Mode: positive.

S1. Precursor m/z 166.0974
[115.9639, 112] / [116.9718, 42] / [124.0868, 999] "C6H10N3+ (C2H2O lost)" / [125.0706, 86] "C6H9N2O+ (C2H3N lost)" / [133.9745, 62] / [149.0901, 35] / [166.0974, 253] "C8H12N3O+ (precursor)".
What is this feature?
C8H12N3O+; most likely C8H11N3O as [M+H]+. No structure assigned. Likely class: Organonitrogen compounds. (p = 0.97). Elutes at 8.5 min.
Chance of each structure for C8H11N3O [M+H]+: N-(4,6-dimethylpyrimidin-2-yl)acetamide, CC(=O)Nc1nc(C)cc(C)n1 (5%); N-(2,5-dimethylpyrimidin-4-yl)acetamide, CC(=O)Nc1nc(C)ncc1C (in silico) (5%); something else (90%)

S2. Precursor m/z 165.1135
[59.0609, 89] "C2H7N2+" / [83.0606, 405] "C4H7N2+ (C4H6N2 lost)" / [107.0603, 705] "C6H7N2+ (C2H6N2 lost)" / [115.9641, 83] / [124.0869, 999] "C6H10N3+ (C2H3N lost)" / [130.8355, 82] / [133.9755, 92] / [148.0868, 925] "C8H10N3+ (NH3 lost)" / [165.1138, 666] "C8H13N4+ (precursor)".
Best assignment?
The ion is C8H13N4+. (p = 1.00). Elutes at 8.8 min.

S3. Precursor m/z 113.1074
[57.0452, 50] "C2H5N2+ (C4H8 lost)" / [58.0656, 999] "C3H8N+ (C3H5N lost)" / [61.0611, 41] / [69.0450, 145] "C3H5N2+ (C3H8 lost)" / [72.0809, 97] "C4H10N+ (C2H3N lost)" / [72.9374, 134] / [85.0760, 145] "C4H9N2+ (C2H4 lost)" / [90.9475, 51] / [113.1074, 811] "C6H13N2+ (precursor)".
What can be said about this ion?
C6H13N2+; most likely C6H12N2 as [M+H]+. No structure assigned. (p = 0.72). Elutes at 8.9 min.

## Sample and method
Mass spectrometer: Q Exactive
Run type: pooled QC
Method: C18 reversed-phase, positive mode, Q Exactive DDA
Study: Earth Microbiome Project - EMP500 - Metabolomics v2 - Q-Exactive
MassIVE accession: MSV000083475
